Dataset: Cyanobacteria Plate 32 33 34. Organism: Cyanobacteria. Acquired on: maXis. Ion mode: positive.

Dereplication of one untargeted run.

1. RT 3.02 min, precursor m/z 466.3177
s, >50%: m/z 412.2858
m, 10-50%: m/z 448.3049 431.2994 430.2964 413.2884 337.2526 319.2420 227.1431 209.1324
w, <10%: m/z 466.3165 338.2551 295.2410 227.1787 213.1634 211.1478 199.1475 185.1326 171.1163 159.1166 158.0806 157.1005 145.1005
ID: C26H43NO6, seen as [M+H]+. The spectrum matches glycocholic acid, C12CC(O)CCC1(C)C1CC(O)C3(C)C(C(C)CCC(O)=NCC(=O)O)CCC3C1C(O)C2 (MSI level 2).
Peaks: 466.3165 C26H44NO6+ precursor | 448.3049 C26H42NO5+ (loss of H2O) | 430.2964 C26H40NO4+ (loss of 2 H2O) | 412.2858 C26H38NO3+ (loss of 3 H2O) | 337.2526 C24H33O+ (loss of C2H11NO5) | 319.2420 C24H31+ (loss of C2H13NO6) | 227.1787 C17H23+ | 227.1431 C16H19O+ | 213.1634 C16H21+ | 211.1478 C16H19+ | 209.1324 C16H17+ | 199.1475 C15H19+ | 185.1326 C14H17+ | 171.1163 C13H15+ | 159.1166 C12H15+ | 158.0806 C7H12NO3+ (*C(C)CCC(O)=NCC(=O)O) | 157.1005 C12H13+

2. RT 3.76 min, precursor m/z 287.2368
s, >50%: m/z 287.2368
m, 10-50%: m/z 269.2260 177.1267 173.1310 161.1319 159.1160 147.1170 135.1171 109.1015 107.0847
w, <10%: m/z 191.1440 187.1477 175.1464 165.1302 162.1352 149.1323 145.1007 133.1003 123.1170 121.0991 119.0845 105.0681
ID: The ion is C20H31O+. Estimated probability 1.00.
Peaks: 287.2368 C20H31O+ precursor | 269.2260 C20H29+ (loss of H2O) | 191.1440 C13H19O+ (loss of C7H12) | 187.1477 C14H19+ (loss of C6H12O) | 177.1267 C12H17O+ (loss of C8H14) | 161.1319 C12H17+ (loss of C8H14O) | 159.1160 C12H15+ (loss of C8H16O) | 149.1323 C11H17+ (loss of C9H14O) | 147.1170 C11H15+ (loss of C9H16O) | 145.1007 C11H13+ (loss of C9H18O) | 135.1171 C10H15+ (loss of C10H16O) | 133.1003 C10H13+ (loss of C10H18O) | 123.1170 C9H15+ (loss of C11H16O) | 119.0845 C9H11+ (loss of C11H20O) | 109.1015 C8H13+ (loss of C12H18O) | 107.0847 C8H11+ (loss of C12H20O)

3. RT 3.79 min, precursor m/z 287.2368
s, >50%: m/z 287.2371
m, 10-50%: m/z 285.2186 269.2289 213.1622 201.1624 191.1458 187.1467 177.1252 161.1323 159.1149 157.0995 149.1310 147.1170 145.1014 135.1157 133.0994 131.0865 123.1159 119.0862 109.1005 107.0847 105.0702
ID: The ion is C20H31O+. Estimated probability 1.00.
Peaks: 287.2371 C20H31O+ precursor | 201.1624 C15H21+ (loss of C5H10O) | 161.1323 C12H17+ (loss of C8H14O) | 147.1170 C11H15+ (loss of C9H16O) | 145.1014 C11H13+ (loss of C9H18O) | 135.1157 C10H15+ (loss of C10H16O) | 131.0865 C10H11+ (loss of C10H20O) | 123.1159 C9H15+ (loss of C11H16O) | 119.0862 C9H11+ (loss of C11H20O) | 109.1005 C8H13+ (loss of C12H18O) | 107.0847 C8H11+ (loss of C12H20O) | 105.0702 C8H9+ (loss of C12H22O)

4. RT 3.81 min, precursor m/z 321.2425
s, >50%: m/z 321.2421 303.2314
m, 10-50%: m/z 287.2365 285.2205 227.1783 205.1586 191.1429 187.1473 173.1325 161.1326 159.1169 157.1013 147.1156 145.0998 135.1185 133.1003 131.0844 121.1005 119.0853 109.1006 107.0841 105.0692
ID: The ion is C20H33O3+. Estimated probability 1.00.
Peaks: 321.2421 C20H33O3+ precursor | 303.2314 C20H31O2+ (loss of H2O) | 285.2205 C20H29O+ (loss of 2 H2O) | 227.1783 C17H23+ (loss of C3H10O3) | 205.1586 C14H21O+ (loss of C6H12O2) | 191.1429 C13H19O+ (loss of C7H14O2) | 187.1473 C14H19+ (loss of C6H14O3) | 173.1325 C13H17+ (loss of C7H16O3) | 161.1326 C12H17+ (loss of C8H16O3) | 159.1169 C12H15+ (loss of C8H18O3) | 157.1013 C12H13+ (loss of C8H20O3) | 133.1003 C10H13+ (loss of C10H20O3) | 131.0844 C10H11+ (loss of C10H22O3) | 121.1005 C9H13+ | 119.0853 C9H11+ | 109.1006 C8H13+ | 105.0692 C8H9+

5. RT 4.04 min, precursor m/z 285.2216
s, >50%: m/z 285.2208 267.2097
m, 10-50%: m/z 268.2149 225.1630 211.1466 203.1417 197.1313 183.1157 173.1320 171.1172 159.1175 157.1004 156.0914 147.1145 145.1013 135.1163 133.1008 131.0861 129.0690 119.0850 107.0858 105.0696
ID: The ion is C20H29O+. Estimated probability 1.00.
Peaks: 285.2208 C20H29O+ precursor | 267.2097 C20H27+ (loss of H2O) | 225.1630 C17H21+ (loss of C3H8O) | 211.1466 C16H19+ (loss of C4H10O) | 203.1417 C14H19O+ (loss of C6H10) | 197.1313 C15H17+ (loss of C5H12O) | 183.1157 C14H15+ (loss of C6H14O) | 173.1320 C13H17+ (loss of C7H12O) | 171.1172 C13H15+ (loss of C7H14O) | 159.1175 C12H15+ (loss of C8H14O) | 157.1004 C12H13+ (loss of C8H16O) | 145.1013 C11H13+ (loss of C9H16O) | 135.1163 C10H15+ (loss of C10H14O) | 133.1008 C10H13+ (loss of C10H16O) | 131.0861 C10H11+ (loss of C10H18O) | 129.0690 C10H9+ (loss of C10H20O) | 119.0850 C9H11+ (loss of C11H18O) | 107.0858 C8H11+ (loss of C12H18O) | 105.0696 C8H9+ (loss of C12H20O)

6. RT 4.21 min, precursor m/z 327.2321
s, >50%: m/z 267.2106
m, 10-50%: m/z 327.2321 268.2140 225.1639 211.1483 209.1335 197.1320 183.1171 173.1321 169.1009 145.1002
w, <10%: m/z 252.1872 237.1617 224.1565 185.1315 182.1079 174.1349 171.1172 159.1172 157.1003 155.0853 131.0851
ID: The ion is C22H31O2+. Estimated probability 1.00.
Peaks: 327.2321 C22H31O2+ precursor | 267.2106 C20H27+ (loss of C2H4O2) | 225.1639 C17H21+ (loss of C5H10O2) | 211.1483 C16H19+ (loss of C6H12O2) | 209.1335 C16H17+ (loss of C6H14O2) | 197.1320 C15H17+ (loss of C7H14O2) | 185.1315 C14H17+ (loss of C8H14O2) | 183.1171 C14H15+ (loss of C8H16O2) | 173.1321 C13H17+ (loss of C9H14O2) | 171.1172 C13H15+ (loss of C9H16O2) | 169.1009 C13H13+ (loss of C9H18O2) | 159.1172 C12H15+ (loss of C10H16O2) | 157.1003 C12H13+ (loss of C10H18O2) | 155.0853 C12H11+ (loss of C10H20O2) | 145.1002 C11H13+ (loss of C11H18O2) | 131.0851 C10H11+ (loss of C12H20O2)

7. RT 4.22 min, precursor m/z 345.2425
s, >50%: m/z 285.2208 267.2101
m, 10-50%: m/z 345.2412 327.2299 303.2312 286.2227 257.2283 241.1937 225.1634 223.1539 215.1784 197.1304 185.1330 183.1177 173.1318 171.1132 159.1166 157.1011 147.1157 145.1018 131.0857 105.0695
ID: The ion is C22H33O3+. Estimated probability 1.00.
Peaks: 345.2412 C22H33O3+ precursor | 327.2299 C22H31O2+ (loss of H2O) | 303.2312 C20H31O2+ (loss of C2H2O) | 285.2208 C20H29O+ (loss of C2H4O2) | 267.2101 C20H27+ (loss of C2H6O3) | 241.1937 C18H25+ (loss of C4H8O3) | 225.1634 C17H21+ (loss of C5H12O3) | 215.1784 C16H23+ (loss of C6H10O3) | 185.1330 C14H17+ (loss of C8H16O3) | 183.1177 C14H15+ (loss of C8H18O3) | 173.1318 C13H17+ (loss of C9H16O3) | 159.1166 C12H15+ (loss of C10H18O3) | 157.1011 C12H13+ (loss of C10H20O3) | 147.1157 C11H15+ (loss of C11H18O3) | 145.1018 C11H13+ | 131.0857 C10H11+ | 105.0695 C8H9+

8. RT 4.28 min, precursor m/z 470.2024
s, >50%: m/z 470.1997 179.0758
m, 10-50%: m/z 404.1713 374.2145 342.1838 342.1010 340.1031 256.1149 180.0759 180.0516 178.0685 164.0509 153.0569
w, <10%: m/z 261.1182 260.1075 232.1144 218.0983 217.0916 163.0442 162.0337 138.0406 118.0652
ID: Not annotated.

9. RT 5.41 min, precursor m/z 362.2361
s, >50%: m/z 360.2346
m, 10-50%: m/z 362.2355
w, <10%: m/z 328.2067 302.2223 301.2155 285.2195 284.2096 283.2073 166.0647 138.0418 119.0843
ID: No annotation.

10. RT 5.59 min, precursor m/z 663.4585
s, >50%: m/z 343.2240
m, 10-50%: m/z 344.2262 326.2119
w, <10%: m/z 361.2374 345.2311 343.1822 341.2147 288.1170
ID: Unknown.

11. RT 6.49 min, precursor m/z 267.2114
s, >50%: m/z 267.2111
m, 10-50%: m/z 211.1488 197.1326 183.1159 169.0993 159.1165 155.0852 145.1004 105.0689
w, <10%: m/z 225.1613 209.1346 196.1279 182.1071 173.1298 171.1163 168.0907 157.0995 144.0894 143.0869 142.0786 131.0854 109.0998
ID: The ion is C20H27+. Estimated probability 1.00.
Peaks: 267.2111 C20H27+ precursor | 211.1488 C16H19+ (loss of C4H8) | 197.1326 C15H17+ (loss of C5H10) | 183.1159 C14H15+ (loss of C6H12) | 171.1163 C13H15+ (loss of C7H12) | 159.1165 C12H15+ (loss of C8H12) | 155.0852 C12H11+ (loss of C8H16) | 145.1004 C11H13+ (loss of C9H14) | 142.0786 C11H10+• | 131.0854 C10H11+ (loss of C10H16) | 105.0689 C8H9+ (loss of C12H18)

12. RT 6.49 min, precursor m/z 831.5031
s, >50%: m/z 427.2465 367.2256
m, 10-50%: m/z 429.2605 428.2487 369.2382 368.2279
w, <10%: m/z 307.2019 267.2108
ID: The ion is C48H72NaO10+. Estimated probability 0.99.
Peaks: 369.2382 C22H34NaO3+ | 307.2019 C20H28NaO+ | 267.2108 C20H27+

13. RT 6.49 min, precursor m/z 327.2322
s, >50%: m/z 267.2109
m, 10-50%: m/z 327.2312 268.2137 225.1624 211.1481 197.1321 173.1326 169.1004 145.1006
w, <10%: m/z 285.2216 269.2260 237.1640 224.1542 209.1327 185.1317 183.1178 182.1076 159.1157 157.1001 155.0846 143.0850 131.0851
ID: The ion is C22H31O2+. Estimated probability 1.00.
Peaks: 327.2312 C22H31O2+ precursor | 285.2216 C20H29O+ (loss of C2H2O) | 269.2260 C20H29+ (loss of C2H2O2) | 267.2109 C20H27+ (loss of C2H4O2) | 237.1640 C18H21+ (loss of C4H10O2) | 225.1624 C17H21+ (loss of C5H10O2) | 211.1481 C16H19+ (loss of C6H12O2) | 209.1327 C16H17+ (loss of C6H14O2) | 197.1321 C15H17+ (loss of C7H14O2) | 185.1317 C14H17+ (loss of C8H14O2) | 183.1178 C14H15+ (loss of C8H16O2) | 173.1326 C13H17+ (loss of C9H14O2) | 169.1004 C13H13+ (loss of C9H18O2) | 159.1157 C12H15+ (loss of C10H16O2) | 157.1001 C12H13+ (loss of C10H18O2) | 155.0846 C12H11+ (loss of C10H20O2) | 145.1006 C11H13+ (loss of C11H18O2) | 143.0850 C11H11+ (loss of C11H20O2) | 131.0851 C10H11+ (loss of C12H20O2)

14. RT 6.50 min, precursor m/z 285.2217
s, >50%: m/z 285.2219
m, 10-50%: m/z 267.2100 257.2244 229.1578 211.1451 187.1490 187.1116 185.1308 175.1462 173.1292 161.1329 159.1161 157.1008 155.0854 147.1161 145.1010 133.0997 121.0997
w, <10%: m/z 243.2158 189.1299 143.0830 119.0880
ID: The ion is C20H29O+. Estimated probability 1.00.
Peaks: 285.2219 C20H29O+ precursor | 267.2100 C20H27+ (loss of H2O) | 229.1578 C16H21O+ (loss of C4H8) | 187.1490 C14H19+ (loss of C6H10O) | 187.1116 C13H15O+ (loss of C7H14) | 161.1329 C12H17+ (loss of C8H12O) | 159.1161 C12H15+ (loss of C8H14O) | 157.1008 C12H13+ (loss of C8H16O) | 155.0854 C12H11+ (loss of C8H18O) | 147.1161 C11H15+ (loss of C9H14O) | 145.1010 C11H13+ (loss of C9H16O)

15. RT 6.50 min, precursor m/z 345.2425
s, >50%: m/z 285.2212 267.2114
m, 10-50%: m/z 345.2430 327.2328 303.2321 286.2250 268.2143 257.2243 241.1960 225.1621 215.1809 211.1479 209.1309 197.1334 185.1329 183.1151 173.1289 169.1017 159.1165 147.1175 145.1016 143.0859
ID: The ion is C22H33O3+. Estimated probability 1.00.
Peaks: 345.2430 C22H33O3+ precursor | 327.2328 C22H31O2+ (loss of H2O) | 303.2321 C20H31O2+ (loss of C2H2O) | 285.2212 C20H29O+ (loss of C2H4O2) | 267.2114 C20H27+ (loss of C2H6O3) | 241.1960 C18H25+ (loss of C4H8O3) | 211.1479 C16H19+ (loss of C6H14O3) | 197.1334 C15H17+ (loss of C7H16O3) | 185.1329 C14H17+ (loss of C8H16O3) | 169.1017 C13H13+ (loss of C9H20O3) | 159.1165 C12H15+ (loss of C10H18O3) | 147.1175 C11H15+ (loss of C11H18O3) | 145.1016 C11H13+ | 143.0859 C11H11+

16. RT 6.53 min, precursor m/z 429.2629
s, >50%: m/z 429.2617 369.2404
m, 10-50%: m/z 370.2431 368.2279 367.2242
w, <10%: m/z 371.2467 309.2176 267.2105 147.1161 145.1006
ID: Likely formula C24H38O5 ([M+Na]+, ion C24H38NaO5+). Estimated probability 0.93.
Peaks: 429.2617 C24H38NaO5+ precursor | 369.2404 C22H34NaO3+ (loss of C2H4O2) | 309.2176 C20H30NaO+ (loss of C4H8O4) | 267.2105 C20H27+ (loss of C4H11NaO5) | 147.1161 C11H15+ | 145.1006 C11H13+

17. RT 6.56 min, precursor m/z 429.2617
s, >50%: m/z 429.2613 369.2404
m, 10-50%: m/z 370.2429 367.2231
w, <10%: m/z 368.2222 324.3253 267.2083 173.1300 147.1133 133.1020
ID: Likely formula C24H38O5 ([M+Na]+, ion C24H38NaO5+). Estimated probability 0.94.
Peaks: 429.2613 C24H38NaO5+ precursor | 369.2404 C22H34NaO3+ (loss of C2H4O2) | 367.2231 C22H32NaO3+ (loss of C2H6O2) | 133.1020 C10H13+

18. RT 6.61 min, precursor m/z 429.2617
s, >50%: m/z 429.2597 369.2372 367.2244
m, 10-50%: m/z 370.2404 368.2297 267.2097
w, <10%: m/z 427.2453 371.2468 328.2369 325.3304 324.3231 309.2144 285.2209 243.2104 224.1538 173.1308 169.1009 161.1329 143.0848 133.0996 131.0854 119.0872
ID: Likely formula C24H38O5 ([M+Na]+, ion C24H38NaO5+). Estimated probability 0.92.
Peaks: 429.2597 C24H38NaO5+ precursor | 285.2209 C20H29O+ (loss of C4H9NaO4) | 243.2104 C18H27+ (loss of C6H11NaO5) | 169.1009 C13H13+ | 161.1329 C12H17+ | 143.0848 C11H11+ | 131.0854 C10H11+

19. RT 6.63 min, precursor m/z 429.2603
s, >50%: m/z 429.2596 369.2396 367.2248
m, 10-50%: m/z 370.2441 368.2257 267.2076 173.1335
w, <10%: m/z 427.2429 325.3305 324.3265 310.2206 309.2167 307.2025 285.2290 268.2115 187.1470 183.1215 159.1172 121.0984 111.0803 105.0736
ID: Likely formula C24H38O5 ([M+Na]+, ion C24H38NaO5+). Estimated probability 0.92.
Peaks: 429.2596 C24H38NaO5+ precursor | 369.2396 C22H34NaO3+ (loss of C2H4O2) | 309.2167 C20H30NaO+ (loss of C4H8O4) | 307.2025 C20H28NaO+ (loss of C4H10O4) | 187.1470 C14H19+ | 173.1335 C13H17+ | 159.1172 C12H15+ | 111.0803 C7H11O+

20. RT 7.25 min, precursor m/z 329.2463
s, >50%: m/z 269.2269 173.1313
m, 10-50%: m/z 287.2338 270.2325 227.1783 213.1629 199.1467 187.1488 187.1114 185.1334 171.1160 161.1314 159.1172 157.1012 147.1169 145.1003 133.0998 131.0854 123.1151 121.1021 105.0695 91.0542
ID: The ion is C22H33O2+. Estimated probability 1.00.
Peaks: 269.2269 C20H29+ (loss of C2H4O2) | 227.1783 C17H23+ (loss of C5H10O2) | 213.1629 C16H21+ (loss of C6H12O2) | 199.1467 C15H19+ (loss of C7H14O2) | 187.1488 C14H19+ (loss of C8H14O2) | 187.1114 C13H15O+ (loss of C9H18O) | 185.1334 C14H17+ (loss of C8H16O2) | 173.1313 C13H17+ (loss of C9H16O2) | 171.1160 C13H15+ (loss of C9H18O2) | 161.1314 C12H17+ (loss of C10H16O2) | 159.1172 C12H15+ (loss of C10H18O2) | 157.1012 C12H13+ (loss of C10H20O2) | 147.1169 C11H15+ (loss of C11H18O2) | 145.1003 C11H13+ (loss of C11H20O2) | 131.0854 C10H11+ (loss of C12H22O2) | 121.1021 C9H13+ | 105.0695 C8H9+ | 91.0542 C7H7+

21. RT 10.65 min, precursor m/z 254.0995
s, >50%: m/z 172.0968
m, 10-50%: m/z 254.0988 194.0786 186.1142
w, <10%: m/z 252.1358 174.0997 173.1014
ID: Likely formula C10H17NO5 ([M+Na]+, ion C10H17NNaO5+). Class: Carboxylic acids and derivatives. Estimated probability 0.91.
Peaks: 254.0988 C10H17NNaO5+ precursor | 194.0786 C8H13NNaO3+ (loss of C2H4O2) | 172.0968 C8H14NO3+ (loss of C2H3NaO2)
Candidates for C10H17NO5 [M+Na]+, with the chance of each: 42% 2-[acetyl(2-acetyloxyethyl)amino]ethyl acetate, CC(=O)OCCN(CCOC(C)=O)C(C)=O | 4% (2-acetamido-3-acetyloxybutyl) acetate, CC(=O)NC(COC(C)=O)C(C)OC(C)=O | 3% CC(=O)OCC(COC(C)=O)N(C)C(C)=O (in silico) | 51% something else

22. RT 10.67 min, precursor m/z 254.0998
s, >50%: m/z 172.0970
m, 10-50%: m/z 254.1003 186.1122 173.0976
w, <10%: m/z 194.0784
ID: Likely formula C10H17NO5 ([M+Na]+, ion C10H17NNaO5+). Estimated probability 0.91.
Peaks: 254.1003 C10H17NNaO5+ precursor | 194.0784 C8H13NNaO3+ (loss of C2H4O2) | 186.1122 C9H16NO3+ (loss of CHNaO2) | 172.0970 C8H14NO3+ (loss of C2H3NaO2)
Candidates for C10H17NO5 [M+Na]+, with the chance of each: 42% 2-[acetyl(2-acetyloxyethyl)amino]ethyl acetate, CC(=O)OCCN(CCOC(C)=O)C(C)=O | 4% (2-acetamido-3-acetyloxybutyl) acetate, CC(=O)NC(COC(C)=O)C(C)OC(C)=O | 3% CC(=O)OCC(COC(C)=O)N(C)C(C)=O (in silico) | 51% something else

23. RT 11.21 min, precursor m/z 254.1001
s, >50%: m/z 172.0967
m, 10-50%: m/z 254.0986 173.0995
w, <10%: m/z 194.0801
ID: Likely formula C10H17NO5 ([M+Na]+, ion C10H17NNaO5+). Class: Carboxylic acids and derivatives. Estimated probability 0.91.
Peaks: 254.0986 C10H17NNaO5+ precursor | 194.0801 C10H12NO3+ (loss of H5NaO2) | 172.0967 C8H14NO3+ (loss of C2H3NaO2)
Candidates for C10H17NO5 [M+Na]+, with the chance of each: 42% 2-[acetyl(2-acetyloxyethyl)amino]ethyl acetate, CC(=O)OCCN(CCOC(C)=O)C(C)=O | 4% (2-acetamido-3-acetyloxybutyl) acetate, CC(=O)NC(COC(C)=O)C(C)OC(C)=O | 3% CC(=O)OCC(COC(C)=O)N(C)C(C)=O (in silico) | 51% something else

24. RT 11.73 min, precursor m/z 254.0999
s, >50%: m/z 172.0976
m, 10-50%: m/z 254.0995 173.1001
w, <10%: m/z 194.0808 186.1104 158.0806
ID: Likely formula C10H17NO5 ([M+Na]+, ion C10H17NNaO5+). Class: Carboxylic acids and derivatives. Estimated probability 0.91.
Peaks: 254.0995 C10H17NNaO5+ precursor | 194.0808 C10H12NO3+ (loss of H5NaO2) | 172.0976 C8H14NO3+ (loss of C2H3NaO2) | 158.0806 C7H12NO3+ (loss of C3H5NaO2)
Candidates for C10H17NO5 [M+Na]+, with the chance of each: 42% 2-[acetyl(2-acetyloxyethyl)amino]ethyl acetate, CC(=O)OCCN(CCOC(C)=O)C(C)=O | 4% (2-acetamido-3-acetyloxybutyl) acetate, CC(=O)NC(COC(C)=O)C(C)OC(C)=O | 3% CC(=O)OCC(COC(C)=O)N(C)C(C)=O (in silico) | 51% something else

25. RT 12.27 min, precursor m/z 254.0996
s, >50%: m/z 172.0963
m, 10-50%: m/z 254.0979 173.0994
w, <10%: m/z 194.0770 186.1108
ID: Likely formula C10H17NO5 ([M+Na]+, ion C10H17NNaO5+). Estimated probability 0.91.
Peaks: 254.0979 C10H17NNaO5+ precursor | 172.0963 C8H14NO3+ (loss of C2H3NaO2)
Candidates for C10H17NO5 [M+Na]+, with the chance of each: 42% 2-[acetyl(2-acetyloxyethyl)amino]ethyl acetate, CC(=O)OCCN(CCOC(C)=O)C(C)=O | 4% (2-acetamido-3-acetyloxybutyl) acetate, CC(=O)NC(COC(C)=O)C(C)OC(C)=O | 3% CC(=O)OCC(COC(C)=O)N(C)C(C)=O (in silico) | 51% something else
